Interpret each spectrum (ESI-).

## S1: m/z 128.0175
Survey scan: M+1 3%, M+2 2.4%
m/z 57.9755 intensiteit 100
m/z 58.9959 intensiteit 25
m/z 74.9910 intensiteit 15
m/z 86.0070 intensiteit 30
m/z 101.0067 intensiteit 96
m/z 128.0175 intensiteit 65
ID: Likely formula C5H7NOS ([M-H]-, ion C5H6NOS-). Elutes at 147 s. Collision energy 57.
Annotated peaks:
m/z 128.0175 C5H6NOS- (precursor)
m/z 101.0067 C4H5OS- (HCN lost)
m/z 86.0070 C3H4NS- (C2H2O lost)
m/z 74.9910 C2H3OS- (C3H3N lost)
m/z 58.9959 C2H3S- (C3H3NO lost)
m/z 57.9755 CNS- (C4H6O lost)

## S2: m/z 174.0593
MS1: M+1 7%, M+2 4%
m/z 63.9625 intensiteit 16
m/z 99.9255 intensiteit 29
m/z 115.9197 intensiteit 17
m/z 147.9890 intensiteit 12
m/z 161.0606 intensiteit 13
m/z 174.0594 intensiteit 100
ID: Unassigned. Elutes at 162 s. Collision energy 57.

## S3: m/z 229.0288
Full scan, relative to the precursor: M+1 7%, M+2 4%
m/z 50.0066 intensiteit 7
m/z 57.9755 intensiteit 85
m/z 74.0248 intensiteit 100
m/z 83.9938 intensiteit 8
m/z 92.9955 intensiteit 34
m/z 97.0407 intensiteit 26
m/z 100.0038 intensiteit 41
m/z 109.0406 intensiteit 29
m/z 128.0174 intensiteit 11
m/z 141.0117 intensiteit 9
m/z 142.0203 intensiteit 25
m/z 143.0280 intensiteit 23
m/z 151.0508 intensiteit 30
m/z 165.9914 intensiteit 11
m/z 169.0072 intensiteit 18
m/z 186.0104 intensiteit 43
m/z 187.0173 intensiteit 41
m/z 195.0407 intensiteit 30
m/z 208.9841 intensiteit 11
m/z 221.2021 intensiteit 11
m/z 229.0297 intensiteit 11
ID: Ion formula C8H9N2O4S-; adduct and structure open. Class: Carboxylic acids and derivatives. Elutes at 163 s. Collision energy 57.
Annotated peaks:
m/z 229.0297 C8H9N2O4S- (precursor)
m/z 195.0407 C8H7N2O4- (H2S lost)
m/z 187.0173 C6H7N2O3S- (C2H2O lost)
m/z 186.0104 C6H6N2O3S-•
m/z 169.0072 C6H5N2O2S- (C2H4O2 lost)
m/z 151.0508 C7H7N2O2- (CH2O2S lost)
m/z 143.0280 C5H7N2OS- (C3H2O3 lost)
m/z 142.0203 C5H6N2OS-•
m/z 128.0174 C5H6NOS- (C3H3NO3 lost)
m/z 109.0406 C5H5N2O- (C3H4O3S lost)
m/z 100.0038 C3H2NO3- (C5H7NOS lost)
m/z 97.0407 C4H5N2O- (C4H4O3S lost)
m/z 74.0248 C2H4NO2- (C6H5NO2S lost)
m/z 57.9755 CNS- (C7H9NO4 lost)

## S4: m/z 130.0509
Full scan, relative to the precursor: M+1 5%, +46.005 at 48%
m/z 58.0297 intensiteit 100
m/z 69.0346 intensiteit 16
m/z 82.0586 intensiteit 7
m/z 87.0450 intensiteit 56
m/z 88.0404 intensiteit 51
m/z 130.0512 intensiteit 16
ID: Ion formula C5H8NO3-; adduct and structure open. Class: Carboxylic acids and derivatives. Elutes at 164 s. Collision energy 57.
Annotated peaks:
m/z 130.0512 C5H8NO3- (precursor)
m/z 88.0404 C3H6NO2- (C2H2O lost)
m/z 87.0450 C4H7O2- (HNCO lost)
m/z 69.0346 C4H5O- (CH3NO2 lost)
m/z 58.0297 C2H4NO- (C3H4O2 lost)

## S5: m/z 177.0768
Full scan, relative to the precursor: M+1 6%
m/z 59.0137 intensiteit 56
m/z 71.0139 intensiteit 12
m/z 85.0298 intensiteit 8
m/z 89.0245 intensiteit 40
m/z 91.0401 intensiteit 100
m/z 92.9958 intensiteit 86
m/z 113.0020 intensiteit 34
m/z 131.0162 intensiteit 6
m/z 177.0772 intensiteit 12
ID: Ion formula C7H13O5-; adduct and structure open. Elutes at 168 s. Collision energy 57.
Annotated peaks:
m/z 177.0772 C7H13O5- (precursor)
m/z 91.0401 C3H7O3- (C4H6O2 lost)
m/z 89.0245 C3H5O3- (C4H8O2 lost)
m/z 85.0298 C4H5O2- (C3H8O3 lost)
m/z 71.0139 C3H3O2- (C4H10O3 lost)
m/z 59.0137 C2H3O2- (C5H10O3 lost)
Candidates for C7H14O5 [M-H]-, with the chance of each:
0.11 3-(2,3-dihydroxypropoxy)butanoic acid, CC(CC(=O)O)OCC(O)CO
0.08 4,5,6,7-tetrahydroxyheptan-2-one, CC(=O)CC(O)C(O)C(O)CO
0.81 other

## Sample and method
Species: Homo sapiens
Mass spectrometer: Thermo Q Exactive HF hybrid Orbitrap
Strain: A549
Treatment: mock infection (DMEM only)
Material: A549 cells
Time: 4 days
Sample metadata: genotype: Human
Study: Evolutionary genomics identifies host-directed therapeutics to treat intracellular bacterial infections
